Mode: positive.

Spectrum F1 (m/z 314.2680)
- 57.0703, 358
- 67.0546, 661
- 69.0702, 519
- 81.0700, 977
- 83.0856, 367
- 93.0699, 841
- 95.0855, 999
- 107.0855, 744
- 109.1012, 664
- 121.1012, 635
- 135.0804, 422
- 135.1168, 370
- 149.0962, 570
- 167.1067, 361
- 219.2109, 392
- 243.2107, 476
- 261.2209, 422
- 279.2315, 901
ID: The ion is C18H36NO3+. Estimated probability 1.00. RT = 268 s.
Peak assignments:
- m/z 279.2315 C18H31O2+
- m/z 261.2209 C18H29O+
- m/z 243.2107 C18H27+
- m/z 219.2109 C16H27+
- m/z 167.1067 C10H15O2+
- m/z 149.0962 C10H13O+
- m/z 135.1168 C10H15+
- m/z 135.0804 C9H11O+
- m/z 109.1012 C8H13+
- m/z 107.0855 C8H11+
- m/z 95.0855 C7H11+
- m/z 93.0699 C7H9+
- m/z 83.0856 C6H11+
- m/z 81.0700 C6H9+
- m/z 69.0702 C5H9+
- m/z 67.0546 C5H7+
- m/z 57.0703 C4H9+

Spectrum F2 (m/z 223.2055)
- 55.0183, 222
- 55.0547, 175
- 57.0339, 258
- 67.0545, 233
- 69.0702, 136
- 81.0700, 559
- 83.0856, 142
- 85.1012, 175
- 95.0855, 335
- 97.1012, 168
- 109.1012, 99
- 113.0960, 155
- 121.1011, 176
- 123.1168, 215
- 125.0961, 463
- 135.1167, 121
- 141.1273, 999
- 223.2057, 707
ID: The ion is C15H27O+. Estimated probability 1.00. RT = 255 s.
Peak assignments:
- m/z 223.2057 C15H27O+ precursor
- m/z 141.1273 C9H17O+
- m/z 135.1167 C10H15+
- m/z 125.0961 C8H13O+
- m/z 123.1168 C9H15+
- m/z 113.0960 C7H13O+
- m/z 109.1012 C8H13+
- m/z 97.1012 C7H13+
- m/z 95.0855 C7H11+
- m/z 85.1012 C6H13+
- m/z 83.0856 C6H11+
- m/z 81.0700 C6H9+
- m/z 69.0702 C5H9+
- m/z 67.0545 C5H7+
- m/z 57.0339 C3H5O+
- m/z 55.0547 C4H7+
- m/z 55.0183 C3H3O+

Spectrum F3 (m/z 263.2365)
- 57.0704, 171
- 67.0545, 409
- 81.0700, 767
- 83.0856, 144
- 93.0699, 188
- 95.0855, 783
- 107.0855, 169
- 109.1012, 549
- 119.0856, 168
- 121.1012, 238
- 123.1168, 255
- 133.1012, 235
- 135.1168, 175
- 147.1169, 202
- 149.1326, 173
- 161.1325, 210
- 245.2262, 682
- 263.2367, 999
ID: The ion is C18H31O+. Estimated probability 1.00. RT = 276 s.
Peak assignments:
- m/z 263.2367 C18H31O+ precursor
- m/z 245.2262 C18H29+
- m/z 161.1325 C12H17+
- m/z 149.1326 C11H17+
- m/z 147.1169 C11H15+
- m/z 135.1168 C10H15+
- m/z 133.1012 C10H13+
- m/z 123.1168 C9H15+
- m/z 119.0856 C9H11+
- m/z 109.1012 C8H13+
- m/z 107.0855 C8H11+
- m/z 95.0855 C7H11+
- m/z 93.0699 C7H9+
- m/z 83.0856 C6H11+
- m/z 81.0700 C6H9+
- m/z 67.0545 C5H7+
- m/z 57.0704 C4H9+

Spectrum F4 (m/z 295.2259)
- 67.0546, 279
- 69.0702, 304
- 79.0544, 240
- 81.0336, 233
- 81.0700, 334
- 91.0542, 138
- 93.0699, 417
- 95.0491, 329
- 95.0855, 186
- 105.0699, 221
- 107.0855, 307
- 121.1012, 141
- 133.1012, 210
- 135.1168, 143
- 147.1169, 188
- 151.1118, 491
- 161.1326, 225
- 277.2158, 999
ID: The ion is C18H31O3+. Estimated probability 1.00. RT = 276 s.
Peak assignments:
- m/z 277.2158 C18H29O2+
- m/z 161.1326 C12H17+
- m/z 151.1118 C10H15O+
- m/z 147.1169 C11H15+
- m/z 135.1168 C10H15+
- m/z 133.1012 C10H13+
- m/z 107.0855 C8H11+
- m/z 105.0699 C8H9+
- m/z 95.0855 C7H11+
- m/z 95.0491 C6H7O+
- m/z 93.0699 C7H9+
- m/z 91.0542 C7H7+
- m/z 81.0700 C6H9+
- m/z 81.0336 C5H5O+
- m/z 79.0544 C6H7+
- m/z 69.0702 C5H9+
- m/z 67.0546 C5H7+

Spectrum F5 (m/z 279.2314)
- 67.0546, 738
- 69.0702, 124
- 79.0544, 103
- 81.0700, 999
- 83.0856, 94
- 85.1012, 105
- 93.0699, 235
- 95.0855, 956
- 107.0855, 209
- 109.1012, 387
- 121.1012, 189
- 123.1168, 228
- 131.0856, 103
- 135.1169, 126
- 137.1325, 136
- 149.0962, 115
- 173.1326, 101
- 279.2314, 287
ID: The ion is C18H31O2+. Estimated probability 1.00. RT = 260 s.
Peak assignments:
- m/z 279.2314 C18H31O2+ precursor
- m/z 149.0962 C10H13O+
- m/z 137.1325 C10H17+
- m/z 135.1169 C10H15+
- m/z 131.0856 C10H11+
- m/z 123.1168 C9H15+
- m/z 109.1012 C8H13+
- m/z 107.0855 C8H11+
- m/z 95.0855 C7H11+
- m/z 93.0699 C7H9+
- m/z 85.1012 C6H13+
- m/z 83.0856 C6H11+
- m/z 81.0700 C6H9+
- m/z 79.0544 C6H7+
- m/z 69.0702 C5H9+
- m/z 67.0546 C5H7+

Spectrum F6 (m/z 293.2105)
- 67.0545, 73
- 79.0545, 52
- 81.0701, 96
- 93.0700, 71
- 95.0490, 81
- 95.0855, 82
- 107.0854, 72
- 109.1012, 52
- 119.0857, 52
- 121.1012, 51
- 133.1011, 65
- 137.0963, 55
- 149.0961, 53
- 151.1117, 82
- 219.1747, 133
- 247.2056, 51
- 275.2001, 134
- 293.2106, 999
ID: The ion is C18H29O3+. Estimated probability 1.00. RT = 254 s.
Peak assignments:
- m/z 293.2106 C18H29O3+ precursor
- m/z 275.2001 C18H27O2+
- m/z 247.2056 C17H27O+
- m/z 219.1747 C15H23O+
- m/z 151.1117 C10H15O+
- m/z 149.0961 C10H13O+
- m/z 137.0963 C9H13O+
- m/z 133.1011 C10H13+
- m/z 119.0857 C9H11+
- m/z 109.1012 C8H13+
- m/z 107.0854 C8H11+
- m/z 95.0855 C7H11+
- m/z 95.0490 C6H7O+
- m/z 93.0700 C7H9+
- m/z 81.0701 C6H9+
- m/z 79.0545 C6H7+
- m/z 67.0545 C5H7+

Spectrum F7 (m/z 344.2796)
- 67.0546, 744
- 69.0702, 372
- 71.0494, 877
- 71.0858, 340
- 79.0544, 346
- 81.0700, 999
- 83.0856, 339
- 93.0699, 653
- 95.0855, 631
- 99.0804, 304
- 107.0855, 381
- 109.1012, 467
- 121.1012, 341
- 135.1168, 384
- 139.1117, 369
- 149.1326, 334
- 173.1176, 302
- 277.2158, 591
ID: The ion is C19H38NO4+. Estimated probability 1.00. RT = 268 s.
Peak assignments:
- m/z 277.2158 C18H29O2+
- m/z 173.1176 C9H17O3+
- m/z 149.1326 C11H17+
- m/z 139.1117 C9H15O+
- m/z 135.1168 C10H15+
- m/z 109.1012 C8H13+
- m/z 107.0855 C8H11+
- m/z 99.0804 C6H11O+
- m/z 95.0855 C7H11+
- m/z 93.0699 C7H9+
- m/z 83.0856 C6H11+
- m/z 81.0700 C6H9+
- m/z 79.0544 C6H7+
- m/z 71.0858 C5H11+
- m/z 71.0494 C4H7O+
- m/z 69.0702 C5H9+
- m/z 67.0546 C5H7+

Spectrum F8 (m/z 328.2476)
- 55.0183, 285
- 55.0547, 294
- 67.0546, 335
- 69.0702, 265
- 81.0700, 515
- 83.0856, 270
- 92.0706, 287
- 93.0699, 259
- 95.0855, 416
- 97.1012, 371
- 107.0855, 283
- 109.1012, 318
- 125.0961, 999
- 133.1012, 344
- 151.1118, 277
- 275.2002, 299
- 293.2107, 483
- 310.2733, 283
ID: The ion is C18H34NO4+. Estimated probability 1.00. RT = 266 s.
Peak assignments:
- m/z 293.2107 C18H29O3+
- m/z 275.2002 C18H27O2+
- m/z 151.1118 C10H15O+
- m/z 133.1012 C10H13+
- m/z 125.0961 C8H13O+
- m/z 109.1012 C8H13+
- m/z 107.0855 C8H11+
- m/z 97.1012 C7H13+
- m/z 95.0855 C7H11+
- m/z 93.0699 C7H9+
- m/z 83.0856 C6H11+
- m/z 81.0700 C6H9+
- m/z 69.0702 C5H9+
- m/z 67.0546 C5H7+
- m/z 55.0547 C4H7+
- m/z 55.0183 C3H3O+

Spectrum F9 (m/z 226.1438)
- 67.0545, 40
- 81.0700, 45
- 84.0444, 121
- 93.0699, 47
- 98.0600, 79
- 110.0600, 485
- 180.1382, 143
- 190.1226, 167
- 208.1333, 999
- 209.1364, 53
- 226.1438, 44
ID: The ion is C12H20NO3+. Estimated probability 1.00. RT = 277 s.
Peak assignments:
- m/z 226.1438 C12H20NO3+ precursor
- m/z 208.1333 C12H18NO2+
- m/z 190.1226 C12H16NO+
- m/z 180.1382 C11H18NO+
- m/z 110.0600 C6H8NO+
- m/z 98.0600 C5H8NO+
- m/z 93.0699 C7H9+
- m/z 84.0444 C4H6NO+
- m/z 81.0700 C6H9+
- m/z 67.0545 C5H7+

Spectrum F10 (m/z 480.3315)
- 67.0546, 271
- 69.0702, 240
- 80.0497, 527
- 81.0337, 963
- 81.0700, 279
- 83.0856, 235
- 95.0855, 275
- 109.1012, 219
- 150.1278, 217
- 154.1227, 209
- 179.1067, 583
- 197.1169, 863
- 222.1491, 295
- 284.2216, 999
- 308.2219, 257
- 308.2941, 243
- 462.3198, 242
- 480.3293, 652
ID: Best ion formula, uncertain: C27H46NO6+. Estimated probability 0.90. RT = 257 s.
Peak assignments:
- m/z 480.3293 C27H46NO6+ precursor
- m/z 462.3198 C27H44NO5+
- m/z 308.2941 C20H38NO+
- m/z 308.2219 C18H30NO3+
- m/z 284.2216 C16H30NO3+
- m/z 222.1491 C13H20NO2+
- m/z 197.1169 C11H17O3+
- m/z 179.1067 C11H15O2+
- m/z 154.1227 C9H16NO+
- m/z 150.1278 C10H16N+
- m/z 109.1012 C8H13+
- m/z 95.0855 C7H11+
- m/z 83.0856 C6H11+
- m/z 81.0700 C6H9+
- m/z 81.0337 C5H5O+
- m/z 80.0497 C5H6N+
- m/z 69.0702 C5H9+
- m/z 67.0546 C5H7+

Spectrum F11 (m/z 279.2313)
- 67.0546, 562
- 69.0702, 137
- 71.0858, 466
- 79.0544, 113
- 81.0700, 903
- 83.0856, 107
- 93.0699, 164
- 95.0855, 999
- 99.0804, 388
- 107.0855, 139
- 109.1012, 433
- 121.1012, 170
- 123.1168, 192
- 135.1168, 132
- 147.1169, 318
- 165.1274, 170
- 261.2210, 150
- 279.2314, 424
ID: The ion is C18H31O2+. Likely class: Fatty Acyls. Estimated probability 1.00. RT = 278 s.
Peak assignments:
- m/z 279.2314 C18H31O2+ precursor
- m/z 261.2210 C18H29O+
- m/z 165.1274 C11H17O+
- m/z 147.1169 C11H15+
- m/z 135.1168 C10H15+
- m/z 123.1168 C9H15+
- m/z 109.1012 C8H13+
- m/z 107.0855 C8H11+
- m/z 99.0804 C6H11O+
- m/z 95.0855 C7H11+
- m/z 93.0699 C7H9+
- m/z 83.0856 C6H11+
- m/z 81.0700 C6H9+
- m/z 79.0544 C6H7+
- m/z 71.0858 C5H11+
- m/z 69.0702 C5H9+
- m/z 67.0546 C5H7+

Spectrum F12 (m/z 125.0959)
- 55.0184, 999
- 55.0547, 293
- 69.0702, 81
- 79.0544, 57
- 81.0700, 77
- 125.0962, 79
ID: The ion is C8H13O+. Estimated probability 1.00. RT = 257 s.
Peak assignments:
- m/z 125.0962 C8H13O+ precursor
- m/z 81.0700 C6H9+
- m/z 79.0544 C6H7+
- m/z 69.0702 C5H9+
- m/z 55.0547 C4H7+
- m/z 55.0184 C3H3O+

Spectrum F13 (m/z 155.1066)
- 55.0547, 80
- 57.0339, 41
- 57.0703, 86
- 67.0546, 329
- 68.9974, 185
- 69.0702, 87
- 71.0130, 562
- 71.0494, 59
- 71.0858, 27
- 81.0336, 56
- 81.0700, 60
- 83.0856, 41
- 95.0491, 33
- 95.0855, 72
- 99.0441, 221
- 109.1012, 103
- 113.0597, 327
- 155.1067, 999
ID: The ion is C9H15O2+. Estimated probability 0.99. RT = 254 s.
Peak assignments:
- m/z 155.1067 C9H15O2+ precursor
- m/z 113.0597 C6H9O2+
- m/z 109.1012 C8H13+
- m/z 99.0441 C5H7O2+
- m/z 95.0855 C7H11+
- m/z 95.0491 C6H7O+
- m/z 83.0856 C6H11+
- m/z 81.0700 C6H9+
- m/z 81.0336 C5H5O+
- m/z 71.0858 C5H11+
- m/z 71.0494 C4H7O+
- m/z 71.0130 C3H3O2+
- m/z 69.0702 C5H9+
- m/z 68.9974 C3HO2+
- m/z 67.0546 C5H7+
- m/z 57.0703 C4H9+
- m/z 57.0339 C3H5O+
- m/z 55.0547 C4H7+

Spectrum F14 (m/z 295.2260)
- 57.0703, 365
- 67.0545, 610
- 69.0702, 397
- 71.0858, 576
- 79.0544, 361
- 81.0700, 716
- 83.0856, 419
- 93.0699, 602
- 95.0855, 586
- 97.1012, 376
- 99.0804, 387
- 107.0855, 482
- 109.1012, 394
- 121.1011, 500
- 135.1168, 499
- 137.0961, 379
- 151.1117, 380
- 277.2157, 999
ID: The ion is C18H31O3+. Estimated probability 1.00. RT = 265 s.
Peak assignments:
- m/z 277.2157 C18H29O2+
- m/z 151.1117 C10H15O+
- m/z 137.0961 C9H13O+
- m/z 135.1168 C10H15+
- m/z 109.1012 C8H13+
- m/z 107.0855 C8H11+
- m/z 99.0804 C6H11O+
- m/z 97.1012 C7H13+
- m/z 95.0855 C7H11+
- m/z 93.0699 C7H9+
- m/z 83.0856 C6H11+
- m/z 81.0700 C6H9+
- m/z 79.0544 C6H7+
- m/z 71.0858 C5H11+
- m/z 69.0702 C5H9+
- m/z 67.0545 C5H7+
- m/z 57.0703 C4H9+

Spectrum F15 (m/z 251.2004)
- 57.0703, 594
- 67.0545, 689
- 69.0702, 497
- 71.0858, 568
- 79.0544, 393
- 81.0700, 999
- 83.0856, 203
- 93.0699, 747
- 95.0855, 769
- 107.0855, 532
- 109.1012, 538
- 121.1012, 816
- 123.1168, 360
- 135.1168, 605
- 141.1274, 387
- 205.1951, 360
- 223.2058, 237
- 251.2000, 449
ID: The ion is C16H27O2+. Estimated probability 1.00. RT = 260 s.
Peak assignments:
- m/z 251.2000 C16H27O2+ precursor
- m/z 223.2058 C15H27O+
- m/z 205.1951 C15H25+
- m/z 141.1274 C9H17O+
- m/z 135.1168 C10H15+
- m/z 123.1168 C9H15+
- m/z 109.1012 C8H13+
- m/z 107.0855 C8H11+
- m/z 95.0855 C7H11+
- m/z 93.0699 C7H9+
- m/z 83.0856 C6H11+
- m/z 81.0700 C6H9+
- m/z 79.0544 C6H7+
- m/z 71.0858 C5H11+
- m/z 69.0702 C5H9+
- m/z 67.0545 C5H7+
- m/z 57.0703 C4H9+

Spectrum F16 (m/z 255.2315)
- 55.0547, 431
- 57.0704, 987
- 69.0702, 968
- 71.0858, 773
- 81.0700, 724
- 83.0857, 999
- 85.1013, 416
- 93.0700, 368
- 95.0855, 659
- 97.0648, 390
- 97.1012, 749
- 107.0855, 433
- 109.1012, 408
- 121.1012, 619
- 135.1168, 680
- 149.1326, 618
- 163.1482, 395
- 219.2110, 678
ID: The ion is C16H31O2+. Estimated probability 1.00. RT = 275 s.
Peak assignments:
- m/z 219.2110 C16H27+
- m/z 135.1168 C10H15+
- m/z 109.1012 C8H13+
- m/z 107.0855 C8H11+
- m/z 97.1012 C7H13+
- m/z 97.0648 C6H9O+
- m/z 95.0855 C7H11+
- m/z 93.0700 C7H9+
- m/z 85.1013 C6H13+
- m/z 83.0857 C6H11+
- m/z 81.0700 C6H9+
- m/z 71.0858 C5H11+
- m/z 69.0702 C5H9+
- m/z 57.0704 C4H9+
- m/z 55.0547 C4H7+

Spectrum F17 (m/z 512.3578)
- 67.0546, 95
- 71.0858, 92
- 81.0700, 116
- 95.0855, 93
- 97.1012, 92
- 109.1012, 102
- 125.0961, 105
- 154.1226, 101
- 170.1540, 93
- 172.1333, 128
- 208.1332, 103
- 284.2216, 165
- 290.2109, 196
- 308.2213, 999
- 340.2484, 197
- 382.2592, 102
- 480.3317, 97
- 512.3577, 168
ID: The ion is C28H50NO7+. Estimated probability 0.97. RT = 267 s.
Peak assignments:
- m/z 512.3577 C28H50NO7+ precursor
- m/z 480.3317 C27H46NO6+
- m/z 382.2592 C21H36NO5+
- m/z 340.2484 C19H34NO4+
- m/z 308.2213 C18H30NO3+
- m/z 290.2109 C18H28NO2+
- m/z 284.2216 C16H30NO3+
- m/z 208.1332 C12H18NO2+
- m/z 172.1333 C9H18NO2+
- m/z 170.1540 C10H20NO+
- m/z 154.1226 C9H16NO+
- m/z 125.0961 C8H13O+
- m/z 109.1012 C8H13+
- m/z 97.1012 C7H13+
- m/z 95.0855 C7H11+
- m/z 81.0700 C6H9+
- m/z 71.0858 C5H11+
- m/z 67.0546 C5H7+

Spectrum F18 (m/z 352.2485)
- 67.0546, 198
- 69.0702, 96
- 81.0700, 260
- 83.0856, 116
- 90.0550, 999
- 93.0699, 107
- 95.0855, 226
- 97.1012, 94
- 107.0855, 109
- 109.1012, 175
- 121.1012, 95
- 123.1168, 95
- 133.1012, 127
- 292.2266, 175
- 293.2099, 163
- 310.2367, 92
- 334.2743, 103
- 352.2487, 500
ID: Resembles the [M+H]+ spectrum of FA 17:2 amide of alanine (m/z 338.2690); the precursor differs by +O -H2. Ion C20H34NO4+, neutral C20H33NO4. The link is tentative. RT = 255 s.
Peak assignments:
- m/z 352.2487 C20H34NO4+ precursor
- m/z 133.1012 C10H13+
- m/z 123.1168 C9H15+
- m/z 109.1012 C8H13+
- m/z 107.0855 C8H11+
- m/z 97.1012 C7H13+
- m/z 95.0855 C7H11+
- m/z 93.0699 C7H9+
- m/z 90.0550 C3H8NO2+
- m/z 83.0856 C6H11+
- m/z 81.0700 C6H9+
- m/z 69.0702 C5H9+
- m/z 67.0546 C5H7+

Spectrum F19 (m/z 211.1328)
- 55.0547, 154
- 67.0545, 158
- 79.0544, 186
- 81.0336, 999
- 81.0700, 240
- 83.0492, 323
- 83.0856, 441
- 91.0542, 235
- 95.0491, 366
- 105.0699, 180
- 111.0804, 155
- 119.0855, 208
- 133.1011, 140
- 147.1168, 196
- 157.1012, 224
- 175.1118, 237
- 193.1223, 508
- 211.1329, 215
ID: The ion is C12H19O3+. Estimated probability 1.00. RT = 252 s.
Peak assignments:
- m/z 211.1329 C12H19O3+ precursor
- m/z 193.1223 C12H17O2+
- m/z 175.1118 C12H15O+
- m/z 157.1012 C12H13+
- m/z 147.1168 C11H15+
- m/z 133.1011 C10H13+
- m/z 119.0855 C9H11+
- m/z 111.0804 C7H11O+
- m/z 105.0699 C8H9+
- m/z 95.0491 C6H7O+
- m/z 91.0542 C7H7+
- m/z 83.0856 C6H11+
- m/z 83.0492 C5H7O+
- m/z 81.0700 C6H9+
- m/z 81.0336 C5H5O+
- m/z 79.0544 C6H7+
- m/z 67.0545 C5H7+
- m/z 55.0547 C4H7+

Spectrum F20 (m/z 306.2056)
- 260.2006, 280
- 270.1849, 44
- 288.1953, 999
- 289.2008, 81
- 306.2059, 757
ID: The ion is C18H28NO3+. Estimated probability 1.00. RT = 259 s.
Peak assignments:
- m/z 306.2059 C18H28NO3+ precursor
- m/z 288.1953 C18H26NO2+
- m/z 270.1849 C18H24NO+
- m/z 260.2006 C17H26NO+

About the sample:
Source given for the study: environmental samples
Mass spectrometer: Q Exactive
Preparation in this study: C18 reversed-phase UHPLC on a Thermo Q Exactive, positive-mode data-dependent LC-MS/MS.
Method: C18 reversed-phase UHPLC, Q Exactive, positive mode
Data set: EMP 500 Metabolomics
MassIVE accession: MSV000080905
